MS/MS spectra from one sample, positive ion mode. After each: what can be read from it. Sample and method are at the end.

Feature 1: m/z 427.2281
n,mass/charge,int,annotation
1,81.0336,12.1,C5H5O+
2,84.0808,100.0,C5H10N+
3,85.0284,4.0,
4,86.0964,47.9,C5H12N+
5,91.0389,4.0,C3H7O3+
6,98.0964,4.8,C6H12N+
7,103.1229,28.7,C5H15N2+
8,111.0439,4.8,C6H7O2+
9,128.0704,5.1,C6H10NO2+
10,164.1068,32.9,C10H14NO+
11,168.1019,3.5,
12,181.1334,56.1,C10H17N2O+
13,194.1173,13.8,C11H16NO2+
14,211.1439,5.1,C11H19N2O2+
15,212.1279,9.9,C11H18NO3+
16,229.1547,5.7,C11H21N2O3+
17,230.1381,3.3,
18,374.1808,11.6,C17H28NO8+ (2 H2O + NH3 lost)
19,391.2073,14.5,C17H31N2O8+ (2 H2O lost)
20,392.1899,4.4,C17H30NO9+ (H2O + NH3 lost)
21,409.2181,10.6,C17H33N2O9+ (H2O lost)
22,427.2282,28.2,precursor
Result: Ion C17H35N2O10+, likely [M+H]+ of C17H34N2O10; structure open. Likely class: Organooxygen compounds. Observed at 0.4 min.

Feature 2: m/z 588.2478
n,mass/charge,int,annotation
1,72.0810,10.5,C4H10N+
2,75.0443,32.0,C3H7O2+
3,84.0807,3.0,
4,85.0283,12.5,C4H5O2+
5,97.0284,7.8,C5H5O2+
6,118.0861,18.1,C5H12NO2+
7,127.0389,3.4,
8,130.0860,9.8,C6H12NO2+
9,138.0548,6.0,C7H8NO2+
10,196.0971,7.7,C10H14NO3+
11,198.1121,5.9,C10H16NO3+
12,216.1230,20.3,C10H18NO4+
13,234.1336,7.9,C10H20NO5+
14,244.1176,28.5,C11H18NO5+
15,262.1279,100.0,C11H20NO6+
16,263.1329,5.1,
17,424.1812,16.8,C17H30NO11+
Result: Ion C23H42NO16+, likely [M+H]+ of C23H41NO16; structure open. Observed at 0.4 min.

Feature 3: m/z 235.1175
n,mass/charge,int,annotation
1,56.9652,4.0,
2,59.0496,15.2,C3H7O+
3,72.0810,4.7,
4,84.9598,9.5,
5,86.0601,12.3,
6,87.0441,66.3,C4H7O2+
7,89.0597,51.0,C4H9O2+
8,99.0440,4.5,C5H7O2+
9,103.0389,100.0,C4H7O3+
10,103.0752,6.7,C5H11O2+
11,119.0019,3.7,
12,121.0858,10.2,C5H13O3+
13,131.0702,13.6,C6H11O3+
14,133.0859,17.5,
15,147.0651,3.4,
16,148.1122,3.5,
17,163.0276,9.3,
18,184.9691,3.7,
19,189.0435,6.8,
20,207.0536,14.4,
21,211.9268,7.5,
22,212.9641,16.0,
Result: Ion formula C10H19O6+; adduct and structure open. Observed at 0.6 min.
Chance of each structure: 0.12 O=C1COCCOCCOCCOCCO1 as [M+H]+ (in silico); 0.05 O=C(CO)OCCOCCOCCOCCO as [M+H-H2O]+; 0.83 something else

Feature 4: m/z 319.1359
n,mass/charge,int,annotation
1,56.9651,3.1,
2,79.0543,12.2,C6H7+
3,81.0700,15.7,C6H9+
4,84.9596,3.0,
5,116.9855,5.2,
6,134.9960,7.0,
7,217.1044,13.1,C8H18NaO5+
8,219.0002,10.8,
9,232.9327,3.2,
10,237.0097,17.8,
11,259.1148,100.0,C10H20NaO6+ (C2H4O2 lost)
12,260.1177,6.1,
13,261.1291,8.7,
14,290.8974,6.9,
15,304.8988,3.1,
16,319.1350,89.4,precursor
Result: Ion C12H24NaO8+, likely [M+Na]+ of C12H24O8; structure open. Observed at 1.9 min.

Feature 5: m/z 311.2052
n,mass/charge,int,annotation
1,55.0547,4.2,C4H7+
2,73.0285,6.2,C3H5O2+
3,73.0649,5.6,C4H9O+
4,87.0440,9.8,C4H7O2+
5,89.0596,100.0,C4H9O2+
6,95.0854,3.1,
7,107.0701,3.0,
8,131.0701,3.6,
9,133.0858,60.2,
10,177.1119,5.1,C8H17O4+
11,239.1484,8.9,C10H23O6+ (C4H8O lost)
12,260.9333,4.6,
13,288.9267,20.3,
Result: Ion formula C14H31O7+; adduct and structure open. Another ion of the same compound would help confirm this. Observed at 2.7 min.

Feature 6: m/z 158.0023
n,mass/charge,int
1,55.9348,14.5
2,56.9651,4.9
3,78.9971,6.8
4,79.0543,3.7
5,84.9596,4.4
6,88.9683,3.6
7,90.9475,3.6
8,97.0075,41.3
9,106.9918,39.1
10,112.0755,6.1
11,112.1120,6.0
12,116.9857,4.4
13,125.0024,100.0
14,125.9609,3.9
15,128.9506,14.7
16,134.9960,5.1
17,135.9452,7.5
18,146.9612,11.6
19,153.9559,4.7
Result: Unassigned. Observed at 2.7 min.

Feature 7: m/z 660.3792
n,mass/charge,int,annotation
1,59.0496,3.5,
2,73.0287,5.9,C3H5O2+
3,87.0441,10.0,C4H7O2+
4,89.0597,33.0,C4H9O2+
5,97.1012,5.1,C7H13+
6,99.0441,4.5,C5H7O2+
7,103.0390,19.8,C4H7O3+
8,103.0753,3.7,
9,125.0960,5.6,C8H13O+
10,133.0859,18.3,
11,177.1123,4.4,C8H17O4+
12,185.1171,4.8,C10H17O3+
13,215.1279,100.0,C11H19O4+
14,216.1316,5.6,
15,259.1541,13.4,C13H23O5+
16,303.1795,6.9,C15H27O6+
17,347.2083,3.0,
18,660.3712,9.2,
Result: Ion C29H58NO15+, likely [M+NH4]+ of C29H54O15; structure open. Likely class: Carboxylic acids and derivatives. Observed at 4.2 min.
Chance of each structure for C29H54O15 [M+NH4]+: 0.22 O=C(O)CCCCCCCC(=O)OCCOCCOCCOCCOCCOCCOCCOCCOCCOCC(=O)O (in silico); 0.78 something else

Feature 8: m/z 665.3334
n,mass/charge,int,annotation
1,71.0496,4.4,C4H7O+
2,73.0286,12.8,C3H5O2+
3,73.0649,6.2,C4H9O+
4,80.0545,6.0,
5,81.0699,4.8,C6H9+
6,87.0441,30.9,C4H7O2+
7,89.0597,100.0,C4H9O2+
8,90.0630,5.3,
9,91.0541,3.7,
10,102.0675,5.0,
11,113.0596,4.0,C6H9O2+
12,117.0909,5.6,C6H13O2+
13,131.0701,5.9,C6H11O3+
14,133.0859,50.7,
15,175.0959,4.1,C8H15O4+
16,177.1121,18.1,C8H17O4+
17,225.1851,5.6,C14H25O2+
18,451.2138,4.3,C18H36NaO11+
19,665.3358,35.5,precursor
Result: Ion C29H54NaO15+, likely [M+Na]+ of C29H54O15; structure open. Likely class: Carboxylic acids and derivatives. Another ion of the same compound would help confirm this. Observed at 4.2 min.

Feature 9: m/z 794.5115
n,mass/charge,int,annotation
1,71.0857,3.4,
2,79.0543,3.5,
3,81.0335,5.1,C5H5O+
4,87.0439,8.7,C4H7O2+
5,89.0597,31.9,C4H9O2+
6,91.0542,3.2,
7,99.0805,3.1,
8,133.0859,17.0,
9,143.1066,100.0,C8H15O2+
10,177.1122,4.4,C8H17O4+
Result: Ion C36H76NO17+, likely [M+NH4]+ of C36H72O17; structure open. Observed at 4.7 min.
Chance of each structure for C36H72O17 [M+NH4]+: 0.15 CCCCCC(=O)OCCOCCOCCOCCOCCOCCOCCOCCOCCOCCOCCOCCOCCOCCOCCO (in silico); 0.07 CCC(C)(C)C(=O)OCCOCCOCCOCCOCCOCCOCCOCCOCCOCCOCCOCCOCCOCCOCCO; 0.78 something else

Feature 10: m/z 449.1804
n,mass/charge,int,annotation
1,233.0694,5.6,
2,269.2082,14.3,C14H30NaO3+
3,277.0952,19.1,
4,323.2188,3.2,
5,351.2141,100.0,C18H32NaO5+ (H2O4S lost)
6,352.2174,7.8,
7,403.1459,4.1,
Result: Ion C18H34NaO9S+, likely [M+Na]+ of C18H34O9S; structure open. Likely class: Fatty Acyls. Another ion of the same compound would help confirm this. Observed at 5.1 min.

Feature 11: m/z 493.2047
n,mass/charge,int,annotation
1,277.0950,4.9,
2,313.2340,38.6,C16H34NaO4+
3,321.1216,21.8,
4,367.2452,6.9,C19H36NaO5+
5,395.2403,100.0,C20H36NaO6+ (H2O4S lost)
6,396.2436,8.8,
7,413.2504,4.9,C20H38NaO7+ (SO3 lost)
Result: Ion C20H38NaO10S+, likely [M+Na]+ of C20H38O10S; structure open. Observed at 5.1 min.

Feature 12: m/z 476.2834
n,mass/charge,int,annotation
1,67.0546,11.4,C5H7+
2,69.0701,17.1,C5H9+
3,81.0700,19.2,C6H9+
4,89.0597,37.2,C4H9O2+
5,91.0541,20.7,C7H7+
6,93.0699,18.9,C7H9+
7,95.0854,20.8,C7H11+
8,105.0698,29.3,C8H9+
9,107.0855,14.7,C8H11+
10,109.1010,10.7,C8H13+
11,119.0855,62.4,C9H11+
12,121.1011,20.7,C9H13+
13,133.0860,20.5,
14,133.1010,33.8,
15,145.1011,10.5,C11H13+
16,147.1168,16.3,C11H15+
17,161.1323,36.3,C12H17+
18,175.1481,100.0,C13H19+
19,176.1512,29.1,
20,201.1630,19.6,C15H21+
21,219.1743,31.4,C15H23O+
22,279.1951,26.4,
Result: Ion formula C21H43NNaO9+; adduct and structure open. Another ion of the same compound would help confirm this. Observed at 5.7 min.

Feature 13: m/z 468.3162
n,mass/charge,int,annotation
1,57.0703,9.8,C4H9+
2,71.0857,5.4,C5H11+
3,85.1012,3.9,
4,87.0441,41.7,C4H7O2+
5,89.0597,16.7,C4H9O2+
6,133.0859,7.5,
7,155.0102,3.2,
8,171.1379,100.0,C10H19O2+
9,172.1414,4.4,
10,313.2730,4.8,C19H37O3+
Result: Ion C22H46NO9+, likely [M+NH4]+ of C22H42O9; structure open. Observed at 5.8 min.
Chance of each structure for C22H42O9 [M+NH4]+: 0.05 CCCCC(CC)C(=O)OCCOCCOCCOCCOCCOCCOC(C)=O; 0.04 CCCCCCCC(=O)OCCOCCOCCOCCOCCOCCC(=O)OC; 0.04 CCCCCCCC(=O)OCCOCCOCCOCCOCCOCCOC(C)=O; 0.87 something else

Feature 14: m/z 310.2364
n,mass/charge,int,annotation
1,55.0183,31.8,C3H3O+
2,55.0547,30.8,C4H7+
3,67.0545,94.8,C5H7+
4,69.0701,36.9,C5H9+
5,79.0543,29.6,C6H7+
6,81.0699,100.0,C6H9+
7,89.0597,30.7,
8,91.0542,17.2,C7H7+
9,93.0698,55.6,C7H9+
10,95.0854,49.8,C7H11+
11,97.1011,18.1,C7H13+
12,107.0854,27.7,C8H11+
13,109.1011,21.5,C8H13+
14,117.0695,17.3,C9H9+
15,121.1010,19.4,C9H13+
16,125.0959,63.6,C8H13O+
17,135.1167,27.5,C10H15+
18,159.1170,20.4,C12H15+
19,177.1273,16.5,C12H17O+
20,222.1489,30.8,C13H20NO2+ (C5H12O lost)
21,286.9322,18.7,
22,292.2265,70.1,C18H30NO2+ (H2O lost)
Result: Ion formula C18H32NO3+; adduct and structure open. Observed at 6.1 min.

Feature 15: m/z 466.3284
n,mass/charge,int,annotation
1,57.0697,5.2,C4H9+
2,69.0701,3.4,
3,71.0857,4.8,C5H11+
4,79.0543,3.6,
5,81.0699,3.5,
6,83.0855,3.4,
7,84.0807,9.6,C5H10N+
8,93.0699,4.4,C7H9+
9,95.0854,4.5,C7H11+
10,107.0854,5.5,C8H11+
11,121.1010,6.1,C9H13+
12,155.0102,8.6,C3H8O5P+
13,205.1948,9.6,C15H25+
14,227.2003,8.4,C14H27O2+
15,241.2158,7.4,C15H29O2+
16,294.3146,100.0,C20H40N+
17,295.3178,6.8,
18,312.3250,46.4,C20H42NO+
19,392.2921,4.6,C20H43NO4P+ (C3H6O2 lost)
20,407.2396,10.5,
21,448.3180,18.5,C23H47NO5P+ (H2O lost)
22,466.3306,18.6,precursor
Result: Ion C23H49NO6P+, likely [M+H]+ of C23H48NO6P; structure open. Likely class: Glycerophospholipids. Observed at 7.0 min.
Chance of each structure for C23H48NO6P [M+H]+: 0.15 CCCCCCCCC=CCCCCCCCCNCCOP(=O)(O)OCC(O)CO (in silico); 0.85 something else

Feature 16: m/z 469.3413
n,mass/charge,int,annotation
1,130.0649,5.9,C9H8N+
2,132.0806,3.5,
3,146.0598,15.1,C9H8NO+
4,159.0915,39.9,C10H11N2+
5,188.0703,100.0,C11H10NO2+
6,189.0738,5.1,
7,205.0970,33.2,C11H13N2O2+
8,423.3366,3.6,
Result: Ion C29H45N2O3+, likely [M+H]+ of C29H44N2O3; structure open. Likely class: Carboxylic acids and derivatives. Observed at 7.8 min.

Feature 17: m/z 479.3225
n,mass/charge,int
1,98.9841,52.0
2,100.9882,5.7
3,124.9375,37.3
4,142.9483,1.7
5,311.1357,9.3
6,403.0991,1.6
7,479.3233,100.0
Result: Not annotated. Observed at 9.2 min.

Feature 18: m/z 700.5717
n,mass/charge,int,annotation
1,59.0495,39.3,C3H7O+
2,77.9623,3.6,
3,81.0701,6.1,C6H9+
4,91.9302,4.9,
5,115.1107,3.6,
6,117.0911,4.4,C6H13O2+
7,164.0694,4.3,
8,199.0320,4.2,
9,252.2661,4.2,
10,264.2683,100.0,C18H34N+
11,265.2712,8.4,
12,312.2955,5.3,
13,366.1061,3.9,
14,395.4500,4.2,
15,461.1077,3.9,
16,537.7490,4.0,
17,654.2609,4.7,
18,660.6301,4.6,
Result: Head-group and chain ions give hexosylceramide: HexCer 18:1;O2/16:0, C40H77NO8, [M+H]+. Observed at 9.4 min.

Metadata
Source: Homo sapiens
Instrument: Q Exactive
Study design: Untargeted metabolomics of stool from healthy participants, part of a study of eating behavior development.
Run details: method: C18 RP-UHPLC, Q Exactive, positive mode; material: stool; clinical group: healthy; extract: ethanol-water (9:1)
Data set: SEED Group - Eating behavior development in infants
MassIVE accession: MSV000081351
